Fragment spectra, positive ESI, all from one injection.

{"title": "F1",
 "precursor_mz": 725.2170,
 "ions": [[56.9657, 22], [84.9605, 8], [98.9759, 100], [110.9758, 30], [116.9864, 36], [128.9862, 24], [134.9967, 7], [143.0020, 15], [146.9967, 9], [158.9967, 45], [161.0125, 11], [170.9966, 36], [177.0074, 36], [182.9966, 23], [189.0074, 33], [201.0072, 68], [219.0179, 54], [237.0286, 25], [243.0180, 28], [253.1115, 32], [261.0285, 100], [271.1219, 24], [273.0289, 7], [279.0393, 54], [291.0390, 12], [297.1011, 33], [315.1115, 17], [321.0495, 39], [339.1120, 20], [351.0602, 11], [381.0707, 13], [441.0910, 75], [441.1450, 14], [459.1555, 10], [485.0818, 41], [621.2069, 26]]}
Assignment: Unknown. Energy setting: 27.5.

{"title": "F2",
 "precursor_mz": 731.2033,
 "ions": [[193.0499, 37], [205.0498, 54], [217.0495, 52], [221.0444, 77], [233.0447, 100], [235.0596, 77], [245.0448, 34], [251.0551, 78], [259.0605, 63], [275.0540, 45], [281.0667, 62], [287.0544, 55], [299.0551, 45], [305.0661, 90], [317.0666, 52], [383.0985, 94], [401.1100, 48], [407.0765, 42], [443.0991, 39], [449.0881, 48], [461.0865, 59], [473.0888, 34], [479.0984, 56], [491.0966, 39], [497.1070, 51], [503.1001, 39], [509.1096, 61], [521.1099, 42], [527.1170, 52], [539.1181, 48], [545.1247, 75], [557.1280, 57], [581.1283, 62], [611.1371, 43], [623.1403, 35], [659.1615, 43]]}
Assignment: No confident match or formula. Energy setting: 27.5.

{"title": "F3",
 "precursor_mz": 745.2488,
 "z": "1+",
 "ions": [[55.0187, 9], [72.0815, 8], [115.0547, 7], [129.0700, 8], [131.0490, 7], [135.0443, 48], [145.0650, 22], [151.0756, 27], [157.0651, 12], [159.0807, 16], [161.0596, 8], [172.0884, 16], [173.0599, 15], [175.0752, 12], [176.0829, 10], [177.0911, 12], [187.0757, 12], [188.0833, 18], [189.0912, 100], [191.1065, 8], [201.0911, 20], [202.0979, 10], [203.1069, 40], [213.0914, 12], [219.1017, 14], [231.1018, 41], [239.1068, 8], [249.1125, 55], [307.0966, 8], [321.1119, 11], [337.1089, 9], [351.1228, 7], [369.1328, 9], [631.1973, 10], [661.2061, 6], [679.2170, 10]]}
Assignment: Likely formula C40H40O14 ([M+H]+, ion C40H41O14+). Class: Furanoid lignans. Energy setting: 27.5.
Annotated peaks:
  55.0187 C3H3O+
  115.0547 C9H7+
  129.0700 C10H9+
  131.0490 C9H7O+
  135.0443 C8H7O2+
  145.0650 C10H9O+
  151.0756 C9H11O2+
  157.0651 C11H9O+
  159.0807 C11H11O+
  161.0596 C10H9O2+
  172.0884 C12H12O+•
  173.0599 C11H9O2+
  175.0752 C11H11O2+
  176.0829 C11H12O2+•
  177.0911 C11H13O2+
  187.0757 C12H11O2+
  188.0833 C12H12O2+•
  189.0912 C12H13O2+
  191.1065 C12H15O2+
  201.0911 C13H13O2+
  203.1069 C13H15O2+
  213.0914 C14H13O2+
  219.1017 C13H15O3+
  231.1018 C14H15O3+
  239.1068 C16H15O2+
  249.1125 C14H17O4+
  307.0966 C19H15O4+
  321.1119 C20H17O4+
  337.1089 C20H17O5+
  351.1228 C21H19O5+
  631.1973 C38H31O9+ (C2H10O5 lost)
  679.2170 C39H35O11+ (CH6O3 lost)

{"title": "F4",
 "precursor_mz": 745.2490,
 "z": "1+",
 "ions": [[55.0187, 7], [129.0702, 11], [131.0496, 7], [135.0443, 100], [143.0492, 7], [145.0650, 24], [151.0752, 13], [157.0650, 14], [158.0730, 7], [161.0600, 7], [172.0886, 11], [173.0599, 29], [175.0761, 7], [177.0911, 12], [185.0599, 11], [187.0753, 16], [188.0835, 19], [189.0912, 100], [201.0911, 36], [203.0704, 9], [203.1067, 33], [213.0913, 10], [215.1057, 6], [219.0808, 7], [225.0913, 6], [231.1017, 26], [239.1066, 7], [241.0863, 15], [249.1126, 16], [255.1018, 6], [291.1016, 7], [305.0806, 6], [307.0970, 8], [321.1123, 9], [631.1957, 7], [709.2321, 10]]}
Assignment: Likely formula C40H40O14 ([M+H]+, ion C40H41O14+). Class: Furanoid lignans. Energy setting: 27.5.
Annotated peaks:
  55.0187 C3H3O+
  129.0702 C10H9+
  131.0496 C9H7O+
  135.0443 C8H7O2+
  143.0492 C10H7O+
  145.0650 C10H9O+
  151.0752 C9H11O2+
  157.0650 C11H9O+
  161.0600 C10H9O2+
  172.0886 C12H12O+•
  173.0599 C11H9O2+
  175.0761 C11H11O2+
  177.0911 C11H13O2+
  185.0599 C12H9O2+
  187.0753 C12H11O2+
  188.0835 C12H12O2+•
  189.0912 C12H13O2+
  201.0911 C13H13O2+
  203.0704 C12H11O3+
  203.1067 C13H15O2+
  213.0913 C14H13O2+
  219.0808 C16H11O+
  225.0913 C15H13O2+
  231.1017 C14H15O3+
  239.1066 C16H15O2+
  241.0863 C15H13O3+
  249.1126 C14H17O4+
  255.1018 C16H15O3+
  291.1016 C19H15O3+
  305.0806 C19H13O4+
  307.0970 C19H15O4+
  321.1123 C20H17O4+
  631.1957 C38H31O9+ (C2H10O5 lost)
  709.2321 C40H37O12+ (2 H2O lost)

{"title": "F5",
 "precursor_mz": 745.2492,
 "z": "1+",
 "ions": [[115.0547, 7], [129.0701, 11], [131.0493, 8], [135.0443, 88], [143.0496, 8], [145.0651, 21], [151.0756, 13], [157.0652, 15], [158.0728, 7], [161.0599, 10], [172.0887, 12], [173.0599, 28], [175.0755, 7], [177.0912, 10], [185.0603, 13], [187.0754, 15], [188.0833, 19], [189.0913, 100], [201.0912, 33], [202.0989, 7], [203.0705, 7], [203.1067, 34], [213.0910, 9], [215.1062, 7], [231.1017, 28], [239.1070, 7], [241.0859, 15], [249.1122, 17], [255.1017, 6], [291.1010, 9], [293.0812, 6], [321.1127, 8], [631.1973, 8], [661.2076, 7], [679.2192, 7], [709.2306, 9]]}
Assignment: Likely formula C40H40O14 ([M+H]+, ion C40H41O14+). Class: Furanoid lignans. Energy setting: 27.5.
Annotated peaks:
  115.0547 C9H7+
  129.0701 C10H9+
  131.0493 C9H7O+
  135.0443 C8H7O2+
  143.0496 C10H7O+
  145.0651 C10H9O+
  151.0756 C9H11O2+
  157.0652 C11H9O+
  161.0599 C10H9O2+
  172.0887 C12H12O+•
  173.0599 C11H9O2+
  175.0755 C11H11O2+
  177.0912 C11H13O2+
  185.0603 C12H9O2+
  187.0754 C12H11O2+
  188.0833 C12H12O2+•
  189.0913 C12H13O2+
  201.0912 C13H13O2+
  203.0705 C12H11O3+
  203.1067 C13H15O2+
  213.0910 C14H13O2+
  231.1017 C14H15O3+
  239.1070 C16H15O2+
  241.0859 C15H13O3+
  249.1122 C14H17O4+
  255.1017 C16H15O3+
  293.0812 C18H13O4+
  321.1127 C20H17O4+
  631.1973 C38H31O9+ (C2H10O5 lost)
  661.2076 C39H33O10+ (CH8O4 lost)
  679.2192 C39H35O11+ (CH6O3 lost)
  709.2306 C40H37O12+ (2 H2O lost)

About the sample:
Study organism: Zanthoxylum armatum
MS platform: Q Exactive
Study: Reference metabolome of Zanthoxylum armatum, several tissues, redundant spectra removed
